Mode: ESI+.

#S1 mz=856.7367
243.2125; 1% [C18H27+] | 261.2214; 1% [C18H29O+] | 263.2363; 1% | 264.2700; 1% [C18H34N+] | 299.2579; 1% [C18H35O3+] | 337.2769; 2% | 339.2932; 1% | 535.4709; 4% [C34H63O4+] | 547.4677; 1% | 557.4547; 3% [C36H61O4+] | 558.5534; 1% | 559.4705; 16% [C36H63O4+] | 561.4861; 16% [C36H65O4+] | 563.5002; 3% | 571.4712; 2% [C37H63O4+] | 573.4920; 1% [C37H65O4+] | 575.5029; 4% [C37H67O4+] | 583.4687; 1% | 585.4863; 2% [C38H65O4+] | 587.5002; 1% | 597.4833; 10% | 599.5010; 16% | 601.5225; 5% [C39H69O4+] | 617.5147; 1% [C39H69O5+] | 821.6994; 2% [C54H93O5+] | 838.7966; 8% | 839.7072; 10% | 856.7368; 100% [C54H98NO6+ precursor]
Composition C54H98NO6+; not identified further. Likely class: Glycerolipids. (p = 1.00). RT 10.0 min.

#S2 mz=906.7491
184.0728; 1% | 262.2516; 2% | 287.2432; 1% | 293.2251; 1% | 299.2619; 1% | 559.4788; 2% | 561.4869; 12% [C36H65O4+] | 563.5068; 1% [C36H67O4+] | 575.5106; 1% | 577.5177; 4% [C37H69O4+] | 578.5958; 1% | 583.4844; 1% | 584.5770; 2% [C40H74NO+] | 585.4901; 6% [C38H65O4+] | 587.5059; 1% [C38H67O4+] | 599.5053; 1% [C39H67O4+] | 603.5173; 1% [C42H67O2+] | 607.4670; 2% | 609.4889; 2% [C40H65O4+] | 625.5291; 1% | 633.5062; 1% | 647.4994; 3% | 649.5162; 2% | 824.6843; 2% [C52H90NO6+] | 888.6906; 1% | 888.8138; 15% | 889.7256; 4% [C58H97O6+] | 906.7504; 100% [C58H100NO6+ precursor]
Lipid: TG 55:8 (C58H96O6, [M+NH4]+). RT 10.0 min.

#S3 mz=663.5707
135.1176; 3% | 147.1145; 2% | 161.1248; 4% | 175.1418; 3% | 189.1643; 2% | 205.1933; 2% | 215.1764; 2% | 229.1972; 1% | 243.2139; 4% | 259.2543; 1% | 261.2693; 1% | 273.2572; 3% | 277.2115; 2% | 287.2752; 3% | 295.2292; 5% [C18H31O3+] | 369.3505; 100% [C27H45+] | 439.1995; 3% | 495.2603; 12% | 551.3309; 14% | 603.5358; 1% | 607.3944; 7% | 645.6250; 2% | 663.5764; 70% [C45H75O3+ precursor]
Likely formula C45H74O3 ([M+H]+, ion C45H75O3+). Likely class: Steroids and steroid derivatives. (p = 0.94). RT 10.1 min.

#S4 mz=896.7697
243.2108; 2% | 245.2264; 3% | 261.2223; 8% [C18H29O+] | 263.2377; 7% [C18H31O+] | 265.2527; 2% | 317.2479; 3% | 319.2635; 2% | 335.2590; 1% | 337.2742; 7% [C21H37O3+] | 339.2895; 4% | 523.4490; 2% | 525.4672; 3% | 543.4739; 2% | 573.4876; 6% [C37H65O4+] | 575.4985; 3% | 597.4857; 62% [C39H65O4+] | 599.5000; 100% | 601.5157; 62% | 603.5325; 3% | 615.4971; 2% | 617.5134; 3% | 625.5172; 6% [C41H69O4+] | 767.6180; 2% | 781.6402; 2% | 861.7304; 14% [C57H97O5+] | 879.7398; 89% | 893.8828; 6% | 896.7650; 93% [C57H102NO6+ precursor]
The ion is best explained as C57H102NO6+. RT 10.1 min.

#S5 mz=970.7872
203.1807; 1% [C15H23+] | 269.2257; 1% [C20H29+] | 287.2371; 1% [C20H31O+] | 311.2365; 1% [C22H31O+] | 337.2740; 1% [C21H37O3+] | 339.2904; 2% [C21H39O3+] | 623.5037; 5% [C41H67O4+] | 625.5159; 15% | 647.5038; 1% [C43H67O4+] | 649.5173; 14% [C43H69O4+] | 651.5321; 1% | 671.5045; 3% [C45H67O4+] | 673.5224; 1% [C45H69O4+] | 697.5204; 1% [C47H69O4+] | 953.7586; 4% [C63H101O6+] | 970.7844; 100% [C63H104NO6+ precursor]
[M+NH4]+ of TG 60:11, C63H100O6 (rule-based lipid annotation). RT 10.1 min.

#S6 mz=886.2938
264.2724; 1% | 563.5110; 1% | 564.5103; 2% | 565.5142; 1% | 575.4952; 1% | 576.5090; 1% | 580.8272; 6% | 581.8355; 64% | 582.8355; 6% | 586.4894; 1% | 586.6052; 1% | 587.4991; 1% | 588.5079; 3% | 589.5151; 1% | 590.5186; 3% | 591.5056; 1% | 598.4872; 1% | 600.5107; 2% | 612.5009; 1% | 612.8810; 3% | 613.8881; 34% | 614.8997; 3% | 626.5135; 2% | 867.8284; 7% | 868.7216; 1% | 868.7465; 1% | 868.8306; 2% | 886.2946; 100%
Unassigned. RT 10.3 min.

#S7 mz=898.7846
245.2271; 3% | 261.2219; 5% [C18H29O+] | 263.2375; 9% [C18H31O+] | 265.2536; 5% [C18H33O+] | 289.2532; 1% | 317.2480; 2% | 319.2638; 3% | 337.2739; 6% [C21H37O3+] | 339.2899; 8% [C21H39O3+] | 525.4653; 3% | 543.4753; 2% | 573.4853; 2% | 575.5028; 16% [C37H67O4+] | 577.5102; 2% | 597.4864; 2% | 597.5811; 2% | 599.5009; 89% | 601.5161; 100% | 603.5317; 41% | 617.5127; 2% | 625.5182; 15% [C41H69O4+] | 627.5338; 6% [C41H71O4+] | 769.6343; 2% | 783.6604; 2% | 863.7470; 14% [C57H99O5+] | 881.7551; 86% | 895.8957; 7% | 898.7809; 77% [C57H104NO6+ precursor]
The ion is best explained as C57H104NO6+. RT 10.3 min.

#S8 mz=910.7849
203.1794; 1% [C15H23+] | 262.2528; 2% [C18H32N+] | 264.2697; 2% [C18H34N+] | 269.2274; 1% [C20H29+] | 287.2376; 2% [C20H31O+] | 327.2892; 1% [C20H39O3+] | 337.2752; 1% | 339.2903; 1% [C21H39O3+] | 563.5049; 4% [C36H67O4+] | 577.5180; 1% [C37H69O4+] | 587.5017; 1% [C38H67O4+] | 589.5179; 26% [C38H69O4+] | 591.5317; 3% | 601.5187; 2% [C39H69O4+] | 606.6166; 1% [C40H80NO2+] | 611.5042; 4% [C40H67O4+] | 612.6065; 3% | 613.5171; 5% [C40H69O4+] | 623.5015; 6% [C41H67O4+] | 625.5193; 4% [C41H69O4+] | 628.5984; 1% | 630.6176; 4% [C42H80NO2+] | 637.5198; 1% [C42H69O4+] | 651.5313; 1% | 828.7155; 2% [C52H94NO6+] | 892.8461; 17% | 893.7556; 9% | 910.7838; 100% [C58H104NO6+ precursor]
Composition C58H104NO6+; not identified further. Likely class: Glycerolipids. (p = 0.99). RT 10.3 min.

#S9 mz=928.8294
289.2535; 1% | 339.2899; 1% | 577.5139; 1% | 599.4995; 1% | 601.5159; 8% | 603.5317; 9% | 605.5453; 8% | 606.5548; 1% | 607.5557; 1% | 627.5339; 10% [C41H71O4+] | 629.5489; 27% [C41H73O4+] | 631.5641; 11% [C41H75O4+] | 655.5656; 2% [C43H75O4+] | 893.8026; 1% | 910.8823; 1% | 911.7984; 9% | 928.8300; 100% [C59H110NO6+ precursor]
Composition C59H110NO6+; not identified further. Likely class: Glycerolipids. (p = 1.00). RT 10.7 min.

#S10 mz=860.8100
537.5251; 3% | 559.5104; 1% | 559.7366; 1% | 561.5242; 44% [C37H69O3+] | 563.5393; 79% [C37H71O3+] | 565.5495; 3% | 573.4836; 1% | 575.5021; 13% | 577.5129; 2% | 587.5382; 67% [C39H71O3+] | 589.5540; 9% | 601.5169; 11% | 843.7817; 22% | 860.8034; 100% [C55H106NO5+ precursor]
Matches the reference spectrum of TG O-52:3: C55H102O5, ion [M+NH4]+. (ether triacylglycerol). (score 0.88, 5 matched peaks). RT 10.8 min.

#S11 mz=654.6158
135.1157; 2% | 147.1207; 3% | 149.1277; 1% | 161.1322; 4% [C12H17+] | 175.1531; 1% | 189.1614; 1% | 193.2001; 1% | 205.2011; 2% | 215.1781; 2% | 217.1957; 2% | 219.2096; 1% | 233.2266; 2% | 243.2114; 3% | 283.2404; 1% | 287.2676; 2% | 367.3373; 19% [C27H43+] | 369.3527; 100% [C27H45+] | 381.3514; 2% | 637.3151; 3% | 654.6169; 16% [C44H80NO2+ precursor]
Fragments are those of a cholesteryl ester. Mass fits CE 17:1, C44H76O2, as [M+NH4]+. RT 10.9 min.

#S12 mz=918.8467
549.4864; 1% | 575.4943; 2% | 577.5129; 3% | 589.5027; 1% | 589.5280; 1% | 591.5308; 6% | 603.5376; 10% [C39H71O4+] | 605.5524; 10% [C39H73O4+] | 613.8937; 1% | 614.9085; 1% | 617.5471; 11% | 619.5646; 28% [C40H75O4+] | 621.5797; 4% [C40H77O4+] | 631.5673; 5% [C41H75O4+] | 633.5845; 2% [C41H77O4+] | 634.6600; 1% | 645.5736; 5% [C41H75NO4+•] | 647.5996; 2% [C42H79O4+] | 659.5934; 1% | 901.7960; 1% | 901.8301; 1% | 915.8412; 1% | 918.8449; 100% [C58H112NO6+ precursor]
Level 3: TG 55:2 | C58H108O6 | [M+NH4]+. RT 11.0 min.

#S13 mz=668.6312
135.1172; 1% | 147.1168; 2% | 161.1324; 3% | 175.1481; 1% | 203.1799; 1% | 233.2269; 1% | 243.2094; 2% | 257.2283; 1% | 259.2430; 1% | 287.2733; 1% | 369.3516; 100% [C27H45+] | 370.3554; 11% | 371.3588; 8% | 668.6303; 22% [C45H82NO2+ precursor]
[M+NH4]+ of CE 18:1, C45H78O2 (rule-based lipid annotation). RT 11.1 min.

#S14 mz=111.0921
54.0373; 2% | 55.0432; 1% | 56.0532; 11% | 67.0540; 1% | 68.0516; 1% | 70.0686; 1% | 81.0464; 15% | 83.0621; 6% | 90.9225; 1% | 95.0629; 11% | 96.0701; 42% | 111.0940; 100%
Not annotated. RT 11.3 min.

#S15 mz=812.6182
184.0741; 14% [C5H15NO4P+] | 185.0807; 1% [C9H13O4+] | 323.2270; 2% [C22H29NO+•] | 369.3518; 8% [C27H45+] | 370.3554; 7% | 383.2499; 2% | 384.2557; 1% [C24H34NO3+] | 539.4821; 1% [C37H63O2+] | 627.5292; 1% | 752.5909; 13% | 770.6119; 2% [C44H85NO7P+] | 812.6138; 100% [C46H87NO8P+ precursor]
Lipid: PC 38:3 (C46H86NO8P, [M+H]+). RT 11.4 min.

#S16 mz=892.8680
369.3539; 4% [C27H45+] | 549.4813; 4% | 563.5247; 2% | 563.5496; 5% | 565.5528; 2% | 575.3823; 7% | 577.5219; 12% | 579.5352; 4% [C37H71O4+] | 591.5683; 33% | 593.5855; 81% [C39H77O3+] | 605.5499; 8% | 612.6023; 4% | 619.6018; 79% [C41H79O3+] | 621.6165; 16% [C41H81O3+] | 633.5688; 2% | 647.6333; 13% [C43H83O3+] | 748.5337; 2% | 807.5793; 2% | 808.5736; 2% | 827.6504; 7% | 827.6813; 6% | 834.5934; 3% | 845.6635; 4% | 857.6902; 8% | 857.7267; 8% | 875.7075; 4% | 875.8449; 19% [C57H111O5+] | 892.8558; 100%
Tentative composition C57H114NO5+. RT 11.6 min.

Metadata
Sample origin: Homo sapiens
Material: fasted plasma
Clinical group: bipolar disorder (type I)
Method: positive mode QTOF
Dataset: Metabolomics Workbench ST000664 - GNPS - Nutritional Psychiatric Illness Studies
